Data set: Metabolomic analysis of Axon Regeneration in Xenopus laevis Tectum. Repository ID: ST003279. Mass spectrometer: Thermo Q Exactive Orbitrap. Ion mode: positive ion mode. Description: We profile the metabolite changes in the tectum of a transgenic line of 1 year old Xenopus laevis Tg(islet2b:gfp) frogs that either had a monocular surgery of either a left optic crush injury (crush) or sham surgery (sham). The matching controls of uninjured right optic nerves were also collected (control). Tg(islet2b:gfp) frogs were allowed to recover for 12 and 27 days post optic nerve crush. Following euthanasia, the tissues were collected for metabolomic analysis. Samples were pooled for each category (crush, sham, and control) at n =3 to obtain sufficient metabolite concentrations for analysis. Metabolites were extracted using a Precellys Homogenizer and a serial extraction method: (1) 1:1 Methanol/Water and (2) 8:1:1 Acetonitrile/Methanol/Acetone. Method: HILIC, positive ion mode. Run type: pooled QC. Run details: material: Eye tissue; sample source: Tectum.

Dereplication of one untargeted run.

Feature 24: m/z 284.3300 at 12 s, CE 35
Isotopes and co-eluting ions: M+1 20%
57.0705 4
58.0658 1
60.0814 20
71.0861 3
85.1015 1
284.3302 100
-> Likely formula C19H42N ([M]+, ion C19H42N+). Estimated probability 1.00.
Ranked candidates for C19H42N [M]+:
0.14 cetrimonium, CCCCCCCCCCCCCCCC[N+](C)(C)C
0.86 none of these

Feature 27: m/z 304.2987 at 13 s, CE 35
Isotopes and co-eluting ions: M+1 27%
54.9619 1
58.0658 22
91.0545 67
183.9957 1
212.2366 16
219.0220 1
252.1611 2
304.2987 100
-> [M]+ of C21H38N: Benzododecinium, CCCCCCCCCCCC[N+](C)(C)Cc1ccccc1, or an isomer much like it. Estimated probability 0.97.
Ranked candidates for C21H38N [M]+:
0.97 Benzododecinium, CCCCCCCCCCCC[N+](C)(C)Cc1ccccc1
0.03 none of these

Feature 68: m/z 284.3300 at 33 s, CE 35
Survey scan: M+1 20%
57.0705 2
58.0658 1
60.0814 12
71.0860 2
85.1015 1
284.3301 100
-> Fragments: 71.0860 C5H11+, 60.0814 C3H10N+, 57.0705 C4H9+. Likely formula C19H42N ([M]+, ion C19H42N+). Estimated probability 1.00.
Ranked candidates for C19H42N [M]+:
0.14 cetrimonium, CCCCCCCCCCCCCCCC[N+](C)(C)C
0.86 none of these

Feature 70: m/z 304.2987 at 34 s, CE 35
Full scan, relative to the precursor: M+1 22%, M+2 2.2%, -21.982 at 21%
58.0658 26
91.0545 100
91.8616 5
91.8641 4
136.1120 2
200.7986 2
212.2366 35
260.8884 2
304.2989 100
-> [M]+ of C21H38N: Benzododecinium, CCCCCCCCCCCC[N+](C)(C)Cc1ccccc1, or an isomer much like it. Estimated probability 0.96.
Ranked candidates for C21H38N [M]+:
0.96 Benzododecinium, CCCCCCCCCCCC[N+](C)(C)Cc1ccccc1
0.04 none of these

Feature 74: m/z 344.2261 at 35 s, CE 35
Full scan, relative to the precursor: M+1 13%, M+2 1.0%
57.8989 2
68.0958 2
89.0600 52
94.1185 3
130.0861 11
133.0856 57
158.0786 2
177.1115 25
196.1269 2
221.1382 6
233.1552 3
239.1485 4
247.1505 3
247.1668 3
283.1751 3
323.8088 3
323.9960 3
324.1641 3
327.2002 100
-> Fragment formulas: 327.2002 C14H31O8+, 133.0856 C6H13O3+, 89.0600 C4H9O2+. Best structure, with high confidence: heptaethylene glycol, OCCOCCOCCOCCOCCOCCOCCO (C14H30O8, [M+NH4]+). Likely class: Organooxygen compounds. Estimated probability 0.93.
Ranked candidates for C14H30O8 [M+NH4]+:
0.93 heptaethylene glycol, OCCOCCOCCOCCOCCOCCOCCO
0.07 none of these

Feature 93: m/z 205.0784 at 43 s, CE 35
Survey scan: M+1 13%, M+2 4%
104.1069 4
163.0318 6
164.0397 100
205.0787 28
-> The ion is C11H13N2S+. Estimated probability 0.99.

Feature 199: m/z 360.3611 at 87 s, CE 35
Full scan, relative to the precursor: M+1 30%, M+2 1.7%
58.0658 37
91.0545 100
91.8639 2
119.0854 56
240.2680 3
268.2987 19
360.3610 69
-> Likely formula C25H46N ([M]+, ion C25H46N+). Estimated probability 0.97.
Ranked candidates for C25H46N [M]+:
0.49 (4-ethylphenyl)methyl-dimethyl-tetradecylazanium, CCCCCCCCCCCCCC[N+](C)(C)Cc1ccc(CC)cc1
0.13 Cetalkonium, CCCCCCCCCCCCCCCC[N+](C)(C)Cc1ccccc1
0.38 none of these

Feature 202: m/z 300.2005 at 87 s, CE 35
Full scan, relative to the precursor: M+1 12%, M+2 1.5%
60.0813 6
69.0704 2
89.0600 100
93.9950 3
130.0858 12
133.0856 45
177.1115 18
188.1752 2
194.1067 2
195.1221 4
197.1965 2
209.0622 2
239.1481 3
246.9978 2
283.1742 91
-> Fragment formulas: 283.1742 C12H27O7+, 89.0600 C4H9O2+. Best structure, with high confidence: Hexaethylene glycol, OCCOCCOCCOCCOCCOCCO (C12H26O7, [M+NH4]+). Estimated probability 0.93.
Ranked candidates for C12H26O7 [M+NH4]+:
0.93 Hexaethylene glycol, OCCOCCOCCOCCOCCOCCO
0.07 none of these

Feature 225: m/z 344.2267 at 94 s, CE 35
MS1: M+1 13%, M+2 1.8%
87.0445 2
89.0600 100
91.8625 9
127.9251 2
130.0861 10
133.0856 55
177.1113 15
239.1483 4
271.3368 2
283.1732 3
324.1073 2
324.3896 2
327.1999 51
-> Best structure, with high confidence: heptaethylene glycol, OCCOCCOCCOCCOCCOCCOCCO (C14H30O8, [M+NH4]+). Likely class: Organooxygen compounds. Estimated probability 0.95.
Ranked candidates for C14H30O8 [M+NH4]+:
0.95 heptaethylene glycol, OCCOCCOCCOCCOCCOCCOCCO
0.05 none of these

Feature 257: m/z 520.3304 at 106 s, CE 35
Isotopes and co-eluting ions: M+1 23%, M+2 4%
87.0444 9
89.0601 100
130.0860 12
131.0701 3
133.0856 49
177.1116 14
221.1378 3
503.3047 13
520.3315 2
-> The ion is C22H50NO12+. Estimated probability 0.98.

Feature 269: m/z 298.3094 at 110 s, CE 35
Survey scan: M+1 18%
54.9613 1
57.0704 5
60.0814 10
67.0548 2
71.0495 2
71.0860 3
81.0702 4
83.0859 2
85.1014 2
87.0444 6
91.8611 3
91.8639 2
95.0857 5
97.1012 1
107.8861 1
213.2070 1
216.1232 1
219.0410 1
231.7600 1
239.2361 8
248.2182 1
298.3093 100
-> The ion is C19H40NO+. Estimated probability 0.98.
Ranked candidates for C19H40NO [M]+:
0.13 trimethyl(5-oxohexadecyl)azanium, CCCCCCCCCCCC(=O)CCCC[N+](C)(C)C
0.06 CCCCCCCCCCCCC(=O)CCC[N+](C)(C)C (in silico)
0.81 none of these

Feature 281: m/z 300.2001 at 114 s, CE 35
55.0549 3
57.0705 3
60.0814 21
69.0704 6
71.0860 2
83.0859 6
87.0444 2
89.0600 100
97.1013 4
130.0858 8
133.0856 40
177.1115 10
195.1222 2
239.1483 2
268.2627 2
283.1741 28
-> Main product ions: 133.0856 C6H13O3+, 89.0600 C4H9O2+. The ion is C12H30NO7+. Estimated probability 1.00.

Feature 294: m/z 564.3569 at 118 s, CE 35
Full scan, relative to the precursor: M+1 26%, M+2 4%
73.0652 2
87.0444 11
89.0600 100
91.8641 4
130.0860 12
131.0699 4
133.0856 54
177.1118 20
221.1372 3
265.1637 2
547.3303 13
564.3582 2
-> The ion is C24H54NO13+. Estimated probability 1.00.

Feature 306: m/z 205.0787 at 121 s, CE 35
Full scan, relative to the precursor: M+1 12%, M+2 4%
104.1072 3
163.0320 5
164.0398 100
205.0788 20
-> The ion is C11H13N2S+. Estimated probability 0.99.

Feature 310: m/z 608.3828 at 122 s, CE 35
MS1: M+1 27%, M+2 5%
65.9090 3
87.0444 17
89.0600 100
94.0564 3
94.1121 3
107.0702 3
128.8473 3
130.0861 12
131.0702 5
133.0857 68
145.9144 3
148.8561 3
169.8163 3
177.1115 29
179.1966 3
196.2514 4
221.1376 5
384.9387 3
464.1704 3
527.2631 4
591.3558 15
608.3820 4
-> Main product ions: 133.0857 C6H13O3+, 89.0600 C4H9O2+. The ion is C26H58NO14+. Estimated probability 0.99.

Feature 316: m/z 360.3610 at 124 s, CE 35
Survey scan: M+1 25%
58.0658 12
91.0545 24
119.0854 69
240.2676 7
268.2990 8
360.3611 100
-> The ion is C25H46N+. Likely class: Benzene and substituted derivatives. Estimated probability 1.00.

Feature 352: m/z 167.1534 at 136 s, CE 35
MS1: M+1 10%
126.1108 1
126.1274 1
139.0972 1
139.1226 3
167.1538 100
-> The ion is C10H19N2+. Estimated probability 0.99.

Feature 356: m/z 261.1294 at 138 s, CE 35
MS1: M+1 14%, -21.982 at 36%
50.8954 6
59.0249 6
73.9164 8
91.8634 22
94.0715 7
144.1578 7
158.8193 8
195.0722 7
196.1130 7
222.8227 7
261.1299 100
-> No annotation.

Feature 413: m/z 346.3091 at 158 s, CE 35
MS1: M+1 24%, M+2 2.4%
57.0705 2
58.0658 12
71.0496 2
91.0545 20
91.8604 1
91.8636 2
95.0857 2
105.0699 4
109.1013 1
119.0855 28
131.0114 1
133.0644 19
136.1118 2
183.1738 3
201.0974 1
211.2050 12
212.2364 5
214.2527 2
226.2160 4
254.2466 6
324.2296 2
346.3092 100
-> Fragment formulas: 133.0644 C9H9O+, 119.0855 C9H11+, 91.0545 C7H7+. The ion is C23H40NO+. Likely class: Benzene and substituted derivatives. Estimated probability 0.97.
Ranked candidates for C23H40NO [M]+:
0.19 CCCCCCCCCCCC(=O)CC[N+](C)(C)Cc1ccccc1 (in silico)
0.81 none of these

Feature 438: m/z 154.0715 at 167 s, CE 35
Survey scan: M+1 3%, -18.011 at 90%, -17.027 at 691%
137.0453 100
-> Likely formula C5H7N5O ([M+H]+, ion C5H8N5O+). Estimated probability 0.70.
Ranked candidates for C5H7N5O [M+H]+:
0.41 Hydracarbazine, NNc1ccc(C(N)=O)nn1
0.59 none of these

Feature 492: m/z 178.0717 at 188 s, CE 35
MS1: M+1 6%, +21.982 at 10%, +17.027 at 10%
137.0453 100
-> The ion is C7H8N5O+. Estimated probability 0.92.

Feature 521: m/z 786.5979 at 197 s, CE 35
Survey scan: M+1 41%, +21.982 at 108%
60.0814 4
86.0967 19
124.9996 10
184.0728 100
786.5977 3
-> Level 3: PC 36:2 | C44H84NO8P | [M+H]+.

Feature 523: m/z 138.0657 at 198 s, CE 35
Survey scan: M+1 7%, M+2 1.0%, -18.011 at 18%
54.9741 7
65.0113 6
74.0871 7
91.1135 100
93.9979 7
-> Unassigned.

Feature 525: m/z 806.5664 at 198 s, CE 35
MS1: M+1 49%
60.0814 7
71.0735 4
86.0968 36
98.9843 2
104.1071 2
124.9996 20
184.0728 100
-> Peaks explained: 184.0728 C5H15NO4P+, 86.0968 C5H12N+. [M+H]+ of PC 38:6, C46H80NO8P (rule-based lipid annotation).

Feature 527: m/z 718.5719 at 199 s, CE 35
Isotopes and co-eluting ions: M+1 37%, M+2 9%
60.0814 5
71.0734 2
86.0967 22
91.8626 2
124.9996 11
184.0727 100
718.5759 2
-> Lipid: PC O-32:1 (C40H80NO7P, [M+H]+).
